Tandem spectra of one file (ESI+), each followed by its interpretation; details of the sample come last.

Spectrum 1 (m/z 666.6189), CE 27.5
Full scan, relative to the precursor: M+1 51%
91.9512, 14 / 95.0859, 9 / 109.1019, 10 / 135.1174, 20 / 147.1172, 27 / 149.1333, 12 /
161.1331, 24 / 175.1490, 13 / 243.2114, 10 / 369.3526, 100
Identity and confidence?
Fragments are those of a cholesteryl ester. Mass fits CE 18:2, C45H76O2, as [M+NH4]+. Observed at 1300 s.
Assigned peaks: 95.0859 C7H11+; 109.1019 C8H13+; 135.1174 C10H15+; 147.1172 C11H15+; 149.1333 C11H17+; 161.1331 C12H17+; 175.1490 C13H19+; 243.2114 C18H27+; 369.3526 C27H45+

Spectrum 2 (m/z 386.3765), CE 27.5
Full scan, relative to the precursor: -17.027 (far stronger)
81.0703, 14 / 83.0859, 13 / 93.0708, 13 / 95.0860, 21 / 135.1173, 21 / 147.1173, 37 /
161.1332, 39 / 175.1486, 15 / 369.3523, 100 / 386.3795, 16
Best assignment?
Ion formula C27H48N+; adduct and structure open. Observed at 1293 s.
Assigned peaks: 81.0703 C6H9+; 83.0859 C6H11+; 93.0708 C7H9+; 95.0860 C7H11+; 135.1173 C10H15+; 147.1173 C11H15+; 161.1332 C12H17+; 175.1486 C13H19+; 369.3523 C27H45+; 386.3795 C27H48N+ (precursor)

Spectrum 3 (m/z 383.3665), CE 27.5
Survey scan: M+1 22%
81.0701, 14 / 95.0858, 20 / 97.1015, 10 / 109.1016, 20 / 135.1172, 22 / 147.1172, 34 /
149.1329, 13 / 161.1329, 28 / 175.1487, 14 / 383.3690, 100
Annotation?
Ion formula C28H47+; adduct and structure open. Likely class: Steroids and steroid derivatives. Observed at 1294 s.
Assigned peaks: 81.0701 C6H9+; 95.0858 C7H11+; 97.1015 C7H13+; 109.1016 C8H13+; 135.1172 C10H15+; 147.1172 C11H15+; 149.1329 C11H17+; 161.1329 C12H17+; 175.1487 C13H19+; 383.3690 C28H47+ (precursor)
Candidates, with the chance of each: Campesterol, CC(C)C(C)CCC(C)C1CCC2C3CC=C4CC(O)CCC4(C)C3CCC12C as [M+H-H2O]+ (0.26); 6alpha-hydroxycampestanol, CC(C)C(C)CCC(C)C1CCC2C3CC(O)C4CC(O)CCC4(C)C3CCC12C as [M+H-2H2O]+ (0.04); none of these (0.70)

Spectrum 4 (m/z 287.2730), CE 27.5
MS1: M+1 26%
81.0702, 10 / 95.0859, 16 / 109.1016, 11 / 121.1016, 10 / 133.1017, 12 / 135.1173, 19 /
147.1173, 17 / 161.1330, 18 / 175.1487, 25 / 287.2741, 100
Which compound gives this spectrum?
Ion formula C21H35+; adduct and structure open. Observed at 1292 s.
Assigned peaks: 81.0702 C6H9+; 95.0859 C7H11+; 109.1016 C8H13+; 121.1016 C9H13+; 133.1017 C10H13+; 135.1173 C10H15+; 147.1173 C11H15+; 161.1330 C12H17+; 175.1487 C13H19+; 287.2741 C21H35+ (precursor)

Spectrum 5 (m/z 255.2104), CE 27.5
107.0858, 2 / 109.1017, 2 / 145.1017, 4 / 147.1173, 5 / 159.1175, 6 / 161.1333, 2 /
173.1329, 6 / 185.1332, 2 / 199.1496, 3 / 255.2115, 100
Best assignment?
Ion formula C19H27+; adduct and structure open. Observed at 1293 s.
Assigned peaks: 107.0858 C8H11+; 109.1017 C8H13+; 145.1017 C11H13+; 147.1173 C11H15+; 159.1175 C12H15+; 161.1333 C12H17+; 173.1329 C13H17+; 185.1332 C14H17+; 199.1496 C15H19+; 255.2115 C19H27+ (precursor)
Candidates for C19H30O2 [M+H-2H2O]+, with the chance of each: CC12C=CCC1C1C(O)CC3CC(O)CCC3(C)C1CC2 (0.10); none of these (0.90)

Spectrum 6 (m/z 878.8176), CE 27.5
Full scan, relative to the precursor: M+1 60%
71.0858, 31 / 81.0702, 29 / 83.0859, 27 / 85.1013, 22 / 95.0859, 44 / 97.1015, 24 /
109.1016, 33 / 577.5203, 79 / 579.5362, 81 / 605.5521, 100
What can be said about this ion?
Level 3: TG 52:1 | C55H104O6 | [M+NH4]+. Observed at 1286 s.
Assigned peaks: 71.0858 C5H11+; 81.0702 C6H9+; 83.0859 C6H11+; 85.1013 C6H13+; 95.0859 C7H11+; 97.1015 C7H13+; 109.1016 C8H13+; 577.5203 C37H69O4+; 579.5362 C37H71O4+; 605.5521 C39H73O4+

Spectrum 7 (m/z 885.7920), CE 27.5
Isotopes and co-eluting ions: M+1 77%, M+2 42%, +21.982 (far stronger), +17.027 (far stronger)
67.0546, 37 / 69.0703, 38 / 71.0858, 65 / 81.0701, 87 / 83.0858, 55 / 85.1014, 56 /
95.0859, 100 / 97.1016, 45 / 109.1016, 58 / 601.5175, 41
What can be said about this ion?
Tentative: TG 54:3 (C57H104O6, [M+H]+). Observed at 1270 s.
Assigned peaks: 67.0546 C5H7+; 69.0703 C5H9+; 81.0701 C6H9+; 83.0858 C6H11+; 95.0859 C7H11+; 97.1016 C7H13+; 109.1016 C8H13+

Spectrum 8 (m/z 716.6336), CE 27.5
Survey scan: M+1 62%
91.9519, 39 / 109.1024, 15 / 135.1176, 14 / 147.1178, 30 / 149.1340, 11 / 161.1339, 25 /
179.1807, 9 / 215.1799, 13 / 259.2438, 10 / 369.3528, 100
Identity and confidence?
[M+NH4]+ of CE 22:5, C49H78O2 (rule-based lipid annotation). Double-bond position and branching are not determined. Observed at 1289 s.
Assigned peaks: 109.1024 C8H13+; 135.1176 C10H15+; 147.1178 C11H15+; 149.1340 C11H17+; 161.1339 C12H17+; 179.1807 C13H23+; 215.1799 C16H23+; 259.2438 C19H31+; 369.3528 C27H45+

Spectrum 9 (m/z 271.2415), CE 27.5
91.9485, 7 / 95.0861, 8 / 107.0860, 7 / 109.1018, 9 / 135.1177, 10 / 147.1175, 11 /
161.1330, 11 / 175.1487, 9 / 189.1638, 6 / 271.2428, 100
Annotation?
Ion formula C20H31+; adduct and structure open. Observed at 1281 s.
Assigned peaks: 95.0861 C7H11+; 107.0860 C8H11+; 109.1018 C8H13+; 135.1177 C10H15+; 147.1175 C11H15+; 161.1330 C12H17+; 175.1487 C13H19+; 189.1638 C14H21+; 271.2428 C20H31+ (precursor)

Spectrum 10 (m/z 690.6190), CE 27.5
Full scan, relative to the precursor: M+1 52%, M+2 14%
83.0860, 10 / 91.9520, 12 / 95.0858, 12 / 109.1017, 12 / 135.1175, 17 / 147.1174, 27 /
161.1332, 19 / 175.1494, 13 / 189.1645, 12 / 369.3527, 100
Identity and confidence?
CE 20:4, C47H76O2, [M+NH4]+; cholesteryl ester by its class-specific fragments. Observed at 1280 s.
Assigned peaks: 83.0860 C6H11+; 95.0858 C7H11+; 109.1017 C8H13+; 135.1175 C10H15+; 147.1174 C11H15+; 161.1332 C12H17+; 175.1494 C13H19+; 189.1645 C14H21+; 369.3527 C27H45+

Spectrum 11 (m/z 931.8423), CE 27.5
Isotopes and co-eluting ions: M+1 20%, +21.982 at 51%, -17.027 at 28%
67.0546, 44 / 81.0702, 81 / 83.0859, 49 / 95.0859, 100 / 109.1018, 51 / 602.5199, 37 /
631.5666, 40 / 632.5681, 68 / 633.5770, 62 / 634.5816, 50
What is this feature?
Ion formula C58H111N2O6+; adduct and structure open. This ion alone may not settle the call. Observed at 1272 s.
Assigned peaks: 67.0546 C5H7+; 81.0702 C6H9+; 83.0859 C6H11+; 95.0859 C7H11+; 109.1018 C8H13+; 602.5199 C38H68NO4+; 633.5770 C36H77N2O6+; 634.5816 C40H76NO4+

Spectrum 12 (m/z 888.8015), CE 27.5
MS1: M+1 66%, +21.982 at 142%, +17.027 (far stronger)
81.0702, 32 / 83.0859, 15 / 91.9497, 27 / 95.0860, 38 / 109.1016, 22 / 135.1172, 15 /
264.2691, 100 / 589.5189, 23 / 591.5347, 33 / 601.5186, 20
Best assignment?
Ion formula C56H106NO6+; adduct and structure open. Observed at 1270 s.
Assigned peaks: 81.0702 C6H9+; 83.0859 C6H11+; 95.0860 C7H11+; 109.1016 C8H13+; 135.1172 C10H15+; 264.2691 C18H34N+; 589.5189 C38H69O4+; 591.5347 C38H71O4+; 601.5186 C39H69O4+

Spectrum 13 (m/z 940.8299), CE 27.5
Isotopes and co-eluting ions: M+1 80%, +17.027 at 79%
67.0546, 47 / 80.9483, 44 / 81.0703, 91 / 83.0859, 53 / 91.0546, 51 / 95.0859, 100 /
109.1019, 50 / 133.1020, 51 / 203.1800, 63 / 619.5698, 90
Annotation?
Ion formula C60H110NO6+; adduct and structure open. Observed at 1270 s.
Assigned peaks: 67.0546 C5H7+; 81.0703 C6H9+; 83.0859 C6H11+; 91.0546 C7H7+; 95.0859 C7H11+; 109.1019 C8H13+; 133.1020 C10H13+; 203.1800 C15H23+; 619.5698 C40H75O4+

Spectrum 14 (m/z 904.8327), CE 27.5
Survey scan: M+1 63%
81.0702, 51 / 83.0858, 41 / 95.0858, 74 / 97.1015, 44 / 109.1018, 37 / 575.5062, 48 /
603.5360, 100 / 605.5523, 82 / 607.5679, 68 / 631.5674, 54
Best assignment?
triacylglycerol; TG 54:2; C57H106O6; [M+NH4]+. Sum composition; the individual chains are not resolved. Observed at 1298 s.
Assigned peaks: 81.0702 C6H9+; 83.0858 C6H11+; 95.0858 C7H11+; 97.1015 C7H13+; 109.1018 C8H13+; 575.5062 C37H67O4+; 603.5360 C39H71O4+; 605.5523 C39H73O4+; 607.5679 C39H75O4+; 631.5674 C41H75O4+

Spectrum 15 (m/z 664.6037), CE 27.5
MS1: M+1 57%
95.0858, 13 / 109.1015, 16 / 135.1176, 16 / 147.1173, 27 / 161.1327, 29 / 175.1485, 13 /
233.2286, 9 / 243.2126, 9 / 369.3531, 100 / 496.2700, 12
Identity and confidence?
Fragments are those of a cholesteryl ester. Mass fits CE 18:3, C45H74O2, as [M+NH4]+. Observed at 1278 s.
Assigned peaks: 95.0858 C7H11+; 109.1015 C8H13+; 135.1176 C10H15+; 147.1173 C11H15+; 161.1327 C12H17+; 175.1485 C13H19+; 233.2286 C17H29+; 243.2126 C18H27+; 369.3531 C27H45+

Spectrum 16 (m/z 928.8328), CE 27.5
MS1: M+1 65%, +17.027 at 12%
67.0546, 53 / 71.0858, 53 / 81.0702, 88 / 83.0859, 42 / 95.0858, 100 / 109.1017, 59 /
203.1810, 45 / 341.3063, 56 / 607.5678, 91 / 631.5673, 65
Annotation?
Ion formula C59H110NO6+; adduct and structure open. Observed at 1284 s.
Assigned peaks: 67.0546 C5H7+; 71.0858 C5H11+; 81.0702 C6H9+; 83.0859 C6H11+; 95.0858 C7H11+; 109.1017 C8H13+; 203.1810 C15H23+; 341.3063 C21H41O3+; 607.5678 C39H75O4+; 631.5673 C41H75O4+

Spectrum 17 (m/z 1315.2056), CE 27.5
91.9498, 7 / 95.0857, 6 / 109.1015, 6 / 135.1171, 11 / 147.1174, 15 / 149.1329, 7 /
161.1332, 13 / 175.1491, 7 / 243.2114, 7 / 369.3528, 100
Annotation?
[2M+NH4]+ of CE 18:2, C45H76O2. This ion alone may not settle the call. Observed at 1297 s.
Assigned peaks: 95.0857 C7H11+; 109.1015 C8H13+; 135.1171 C10H15+; 147.1174 C11H15+; 149.1329 C11H17+; 161.1332 C12H17+; 175.1491 C13H19+; 243.2114 C18H27+; 369.3528 C27H45+

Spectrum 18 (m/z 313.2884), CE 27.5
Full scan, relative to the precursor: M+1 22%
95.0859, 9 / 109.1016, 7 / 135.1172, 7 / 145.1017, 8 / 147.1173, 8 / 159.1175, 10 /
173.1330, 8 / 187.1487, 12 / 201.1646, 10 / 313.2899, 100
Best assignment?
Ion formula C23H37+; adduct and structure open. Observed at 1275 s.
Assigned peaks: 95.0859 C7H11+; 109.1016 C8H13+; 135.1172 C10H15+; 145.1017 C11H13+; 147.1173 C11H15+; 159.1175 C12H15+; 173.1330 C13H17+; 187.1487 C14H19+; 201.1646 C15H21+; 313.2899 C23H37+ (precursor)

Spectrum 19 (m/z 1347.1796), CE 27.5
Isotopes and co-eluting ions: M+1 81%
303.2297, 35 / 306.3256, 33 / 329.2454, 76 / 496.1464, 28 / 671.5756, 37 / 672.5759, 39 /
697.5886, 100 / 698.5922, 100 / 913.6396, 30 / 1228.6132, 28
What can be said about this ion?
Not annotated. Observed at 1290 s.

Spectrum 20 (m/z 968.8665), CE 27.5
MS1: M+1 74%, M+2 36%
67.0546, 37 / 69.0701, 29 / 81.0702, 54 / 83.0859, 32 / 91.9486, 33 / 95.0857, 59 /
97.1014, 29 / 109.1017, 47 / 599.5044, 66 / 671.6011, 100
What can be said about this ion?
Lipid: TG 59:5 (C62H110O6, [M+NH4]+). Sum composition; the individual chains are not resolved. Observed at 1281 s.
Assigned peaks: 67.0546 C5H7+; 69.0701 C5H9+; 81.0702 C6H9+; 83.0859 C6H11+; 95.0857 C7H11+; 97.1014 C7H13+; 109.1017 C8H13+; 599.5044 C39H67O4+; 671.6011 C44H79O4+

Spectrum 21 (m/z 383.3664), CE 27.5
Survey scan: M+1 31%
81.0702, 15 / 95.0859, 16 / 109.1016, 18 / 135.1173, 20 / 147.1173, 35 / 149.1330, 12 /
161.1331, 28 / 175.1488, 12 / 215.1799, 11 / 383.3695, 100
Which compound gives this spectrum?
Ion formula C28H47+; adduct and structure open. Observed at 1272 s.
Assigned peaks: 81.0702 C6H9+; 95.0859 C7H11+; 109.1016 C8H13+; 135.1173 C10H15+; 147.1173 C11H15+; 149.1330 C11H17+; 161.1331 C12H17+; 175.1488 C13H19+; 215.1799 C16H23+; 383.3695 C28H47+ (precursor)
Candidates, with the chance of each: Campesterol, CC(C)C(C)CCC(C)C1CCC2C3CC=C4CC(O)CCC4(C)C3CCC12C as [M+H-H2O]+ (0.26); 6alpha-hydroxycampestanol, CC(C)C(C)CCC(C)C1CCC2C3CC(O)C4CC(O)CCC4(C)C3CCC12C as [M+H-2H2O]+ (0.04); none of these (0.70)

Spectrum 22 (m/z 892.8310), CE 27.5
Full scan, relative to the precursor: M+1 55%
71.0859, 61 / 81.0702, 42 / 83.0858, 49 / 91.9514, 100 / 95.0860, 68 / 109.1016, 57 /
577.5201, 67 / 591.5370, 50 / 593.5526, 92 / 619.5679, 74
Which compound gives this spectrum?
[M+NH4]+ of TG 53:1, C56H106O6 (rule-based lipid annotation). Observed at 1298 s.
Assigned peaks: 71.0859 C5H11+; 81.0702 C6H9+; 83.0858 C6H11+; 95.0860 C7H11+; 109.1016 C8H13+; 577.5201 C37H69O4+; 591.5370 C38H71O4+; 593.5526 C38H73O4+; 619.5679 C40H75O4+

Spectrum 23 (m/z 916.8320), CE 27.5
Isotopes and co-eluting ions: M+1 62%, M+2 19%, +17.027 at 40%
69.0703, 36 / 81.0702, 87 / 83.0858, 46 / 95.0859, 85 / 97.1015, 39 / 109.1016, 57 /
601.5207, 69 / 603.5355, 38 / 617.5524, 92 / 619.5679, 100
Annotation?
triacylglycerol; TG 55:3; C58H106O6; [M+NH4]+. Sum composition; the individual chains are not resolved. Observed at 1280 s.
Assigned peaks: 69.0703 C5H9+; 81.0702 C6H9+; 83.0858 C6H11+; 95.0859 C7H11+; 97.1015 C7H13+; 109.1016 C8H13+; 601.5207 C39H69O4+; 603.5355 C39H71O4+; 617.5524 C40H73O4+; 619.5679 C40H75O4+

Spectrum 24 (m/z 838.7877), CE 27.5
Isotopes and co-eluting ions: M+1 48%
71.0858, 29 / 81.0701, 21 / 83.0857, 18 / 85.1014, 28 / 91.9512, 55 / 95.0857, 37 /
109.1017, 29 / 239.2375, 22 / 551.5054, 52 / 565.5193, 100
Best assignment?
Level 3: TG 49:0 | C52H100O6 | [M+NH4]+. Observed at 1273 s.
Assigned peaks: 71.0858 C5H11+; 81.0701 C6H9+; 83.0857 C6H11+; 85.1014 C6H13+; 95.0857 C7H11+; 109.1017 C8H13+; 239.2375 C16H31O+; 551.5054 C35H67O4+; 565.5193 C36H69O4+

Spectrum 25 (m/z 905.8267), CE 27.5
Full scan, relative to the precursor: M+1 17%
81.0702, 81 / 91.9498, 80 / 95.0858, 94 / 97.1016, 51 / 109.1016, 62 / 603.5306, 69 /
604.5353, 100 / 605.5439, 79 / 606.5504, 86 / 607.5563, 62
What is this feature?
Ion formula C56H109N2O6+; adduct and structure open. This ion alone may not settle the call. Observed at 1272 s.
Assigned peaks: 81.0702 C6H9+; 95.0858 C7H11+; 97.1016 C7H13+; 109.1016 C8H13+; 603.5306 C34H71N2O6+; 604.5353 C38H70NO4+; 605.5439 C38H71NO4+•; 606.5504 C38H72NO4+

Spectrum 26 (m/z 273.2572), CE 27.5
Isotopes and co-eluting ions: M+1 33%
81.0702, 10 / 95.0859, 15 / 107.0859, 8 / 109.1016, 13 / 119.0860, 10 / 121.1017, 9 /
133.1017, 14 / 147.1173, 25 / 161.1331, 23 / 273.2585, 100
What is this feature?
Ion formula C20H33+; adduct and structure open. Observed at 1275 s.
Assigned peaks: 81.0702 C6H9+; 95.0859 C7H11+; 107.0859 C8H11+; 109.1016 C8H13+; 119.0860 C9H11+; 121.1017 C9H13+; 133.1017 C10H13+; 147.1173 C11H15+; 161.1331 C12H17+; 273.2585 C20H33+ (precursor)

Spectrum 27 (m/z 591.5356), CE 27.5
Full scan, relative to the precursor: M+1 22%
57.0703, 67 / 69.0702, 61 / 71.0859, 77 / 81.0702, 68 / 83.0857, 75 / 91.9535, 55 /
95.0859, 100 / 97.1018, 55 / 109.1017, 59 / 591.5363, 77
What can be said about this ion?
Ion formula C38H71O4+; adduct and structure open. Likely class: Glycerolipids. Observed at 1276 s.
Assigned peaks: 57.0703 C4H9+; 69.0702 C5H9+; 71.0859 C5H11+; 81.0702 C6H9+; 83.0857 C6H11+; 95.0859 C7H11+; 97.1018 C7H13+; 109.1017 C8H13+; 591.5363 C38H71O4+ (precursor)

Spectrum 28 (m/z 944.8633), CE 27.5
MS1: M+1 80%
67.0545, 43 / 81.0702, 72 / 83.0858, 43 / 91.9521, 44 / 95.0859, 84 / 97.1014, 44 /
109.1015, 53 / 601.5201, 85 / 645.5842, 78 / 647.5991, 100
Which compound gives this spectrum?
Level 3: TG 57:3 | C60H110O6 | [M+NH4]+. Observed at 1298 s.
Assigned peaks: 67.0545 C5H7+; 81.0702 C6H9+; 83.0858 C6H11+; 95.0859 C7H11+; 97.1014 C7H13+; 109.1015 C8H13+; 601.5201 C39H69O4+; 645.5842 C42H77O4+; 647.5991 C42H79O4+

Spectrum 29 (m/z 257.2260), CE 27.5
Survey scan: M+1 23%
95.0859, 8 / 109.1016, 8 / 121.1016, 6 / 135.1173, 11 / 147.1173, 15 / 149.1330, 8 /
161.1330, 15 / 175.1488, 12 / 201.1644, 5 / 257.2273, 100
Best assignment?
Ion formula C19H29+; adduct and structure open. Likely class: Steroids and steroid derivatives. Observed at 1275 s.
Assigned peaks: 95.0859 C7H11+; 109.1016 C8H13+; 121.1016 C9H13+; 135.1173 C10H15+; 147.1173 C11H15+; 149.1330 C11H17+; 161.1330 C12H17+; 175.1488 C13H19+; 201.1644 C15H21+; 257.2273 C19H29+ (precursor)
Candidates, with the chance of each: Androstane-3,17-diol, CC12CCC3C(CCC4CC(O)CCC43C)C1CCC2O as [M+H-2H2O]+ (0.17); CC12CCCC1C1CC=C3CC(O)CCC3(C)C1CC2 as [M+H-H2O]+ (0.09); CC12CCCC=C1CCC1C2CCC2(C)C(O)CCC12 as [M+H-H2O]+ (0.09); none of these (0.65)

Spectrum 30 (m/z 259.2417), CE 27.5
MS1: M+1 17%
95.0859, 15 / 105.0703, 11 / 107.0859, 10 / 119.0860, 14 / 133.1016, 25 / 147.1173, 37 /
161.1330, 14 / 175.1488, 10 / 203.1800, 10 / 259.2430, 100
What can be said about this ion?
Ion formula C19H31+; adduct and structure open. Observed at 1275 s.
Assigned peaks: 95.0859 C7H11+; 105.0703 C8H9+; 107.0859 C8H11+; 119.0860 C9H11+; 133.1016 C10H13+; 147.1173 C11H15+; 161.1330 C12H17+; 175.1488 C13H19+; 203.1800 C15H23+; 259.2430 C19H31+ (precursor)

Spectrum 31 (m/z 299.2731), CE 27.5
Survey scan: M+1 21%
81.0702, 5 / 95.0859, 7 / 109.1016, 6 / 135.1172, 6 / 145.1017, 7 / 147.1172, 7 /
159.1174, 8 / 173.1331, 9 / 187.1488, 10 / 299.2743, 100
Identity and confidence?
Ion formula C22H35+; adduct and structure open. Observed at 1276 s.
Assigned peaks: 81.0702 C6H9+; 95.0859 C7H11+; 109.1016 C8H13+; 135.1172 C10H15+; 145.1017 C11H13+; 147.1172 C11H15+; 159.1174 C12H15+; 173.1331 C13H17+; 187.1488 C14H19+; 299.2743 C22H35+ (precursor)

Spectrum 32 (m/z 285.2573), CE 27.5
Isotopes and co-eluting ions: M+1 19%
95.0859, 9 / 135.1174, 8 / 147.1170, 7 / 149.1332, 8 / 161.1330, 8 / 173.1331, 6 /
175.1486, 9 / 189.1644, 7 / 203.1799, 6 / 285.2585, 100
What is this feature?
Ion formula C21H33+; adduct and structure open. Likely class: Steroids and steroid derivatives. Observed at 1292 s.
Assigned peaks: 95.0859 C7H11+; 135.1174 C10H15+; 147.1170 C11H15+; 149.1332 C11H17+; 161.1330 C12H17+; 173.1331 C13H17+; 175.1486 C13H19+; 189.1644 C14H21+; 203.1799 C15H23+; 285.2585 C21H33+ (precursor)
Candidates, with the chance of each: pregnanediol, CC(O)C1CCC2C3CCC4CC(O)CCC4(C)C3CCC12C as [M+H-2H2O]+ (0.45); 5alpha-pregnene-3beta-ol, C=CC1CCC2C3CCC4CC(O)CCC4(C)C3CCC12C as [M+H-H2O]+ (0.04); none of these (0.51)

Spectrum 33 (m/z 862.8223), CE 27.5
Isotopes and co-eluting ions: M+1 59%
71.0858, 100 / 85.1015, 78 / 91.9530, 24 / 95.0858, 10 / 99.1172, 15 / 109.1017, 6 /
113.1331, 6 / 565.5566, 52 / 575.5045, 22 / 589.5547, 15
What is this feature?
Ion formula probably C55H108NO5+. Observed at 1300 s.
Assigned peaks: 71.0858 C5H11+; 85.1015 C6H13+; 95.0858 C7H11+; 99.1172 C7H15+; 109.1017 C8H13+; 113.1331 C8H17+; 565.5566 C37H73O3+; 589.5547 C39H73O3+

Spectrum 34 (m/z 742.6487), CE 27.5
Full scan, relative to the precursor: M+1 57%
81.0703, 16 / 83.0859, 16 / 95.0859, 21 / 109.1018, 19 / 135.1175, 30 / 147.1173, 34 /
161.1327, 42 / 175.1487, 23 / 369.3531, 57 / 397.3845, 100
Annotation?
Lipid: CE 24:6 (C51H80O2, [M+NH4]+). Observed at 1280 s.
Assigned peaks: 81.0703 C6H9+; 83.0859 C6H11+; 95.0859 C7H11+; 109.1018 C8H13+; 135.1175 C10H15+; 147.1173 C11H15+; 161.1327 C12H17+; 175.1487 C13H19+; 369.3531 C27H45+; 397.3845 C29H49+

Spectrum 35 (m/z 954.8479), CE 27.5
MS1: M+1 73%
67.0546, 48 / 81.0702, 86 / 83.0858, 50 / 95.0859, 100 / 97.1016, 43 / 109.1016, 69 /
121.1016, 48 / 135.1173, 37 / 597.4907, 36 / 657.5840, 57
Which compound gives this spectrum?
[M+NH4]+ of TG 58:5, C61H108O6 (rule-based lipid annotation). Only the total of carbons and double bonds is known. Observed at 1278 s.
Assigned peaks: 67.0546 C5H7+; 81.0702 C6H9+; 83.0858 C6H11+; 95.0859 C7H11+; 97.1016 C7H13+; 109.1016 C8H13+; 121.1016 C9H13+; 135.1173 C10H15+; 597.4907 C39H65O4+; 657.5840 C43H77O4+

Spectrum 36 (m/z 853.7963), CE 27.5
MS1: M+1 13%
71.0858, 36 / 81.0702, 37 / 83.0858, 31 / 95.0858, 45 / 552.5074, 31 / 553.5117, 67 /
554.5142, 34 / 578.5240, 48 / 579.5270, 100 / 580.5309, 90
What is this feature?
Ion formula C52H105N2O6+; adduct and structure open. This ion alone may not settle the call. Observed at 1270 s.
Assigned peaks: 71.0858 C5H11+; 81.0702 C6H9+; 83.0858 C6H11+; 95.0858 C7H11+; 554.5142 C34H68NO4+; 580.5309 C36H70NO4+

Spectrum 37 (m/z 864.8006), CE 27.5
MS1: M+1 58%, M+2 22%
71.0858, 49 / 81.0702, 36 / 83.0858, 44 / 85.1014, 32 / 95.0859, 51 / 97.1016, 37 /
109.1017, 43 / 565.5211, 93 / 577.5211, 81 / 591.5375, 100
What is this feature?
Level 3: TG 51:1 | C54H102O6 | [M+NH4]+. Observed at 1278 s.
Assigned peaks: 71.0858 C5H11+; 81.0702 C6H9+; 83.0858 C6H11+; 85.1014 C6H13+; 95.0859 C7H11+; 97.1016 C7H13+; 109.1017 C8H13+; 565.5211 C36H69O4+; 577.5211 C37H69O4+; 591.5375 C38H71O4+

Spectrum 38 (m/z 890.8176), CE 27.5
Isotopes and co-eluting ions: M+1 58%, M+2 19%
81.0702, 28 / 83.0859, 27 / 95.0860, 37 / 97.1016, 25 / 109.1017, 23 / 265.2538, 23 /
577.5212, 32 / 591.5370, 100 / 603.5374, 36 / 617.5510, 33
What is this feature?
Lipid: TG 53:2 (C56H104O6, [M+NH4]+). Observed at 1275 s.
Assigned peaks: 81.0702 C6H9+; 83.0859 C6H11+; 95.0860 C7H11+; 97.1016 C7H13+; 109.1017 C8H13+; 265.2538 C18H33O+; 577.5212 C37H69O4+; 591.5370 C38H71O4+; 603.5374 C39H71O4+; 617.5510 C40H73O4+

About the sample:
Sample origin: Mus musculus
Mass spectrometer: Thermo Q Exactive Orbitrap
Run details: material: blood plasma; medium: control diet; treatment: dimethyl fumarate; sample source: Plasma; diet: ctrl; chromatography: Reversed phase; Thermo Acclaim C30 (150 x 2.1mm,3um)
Project: Diet modulates the protective effects of dimethyl fumarate mediated by the immunometabolic neutrophil receptor HCA2 - Lipidomics
Accession: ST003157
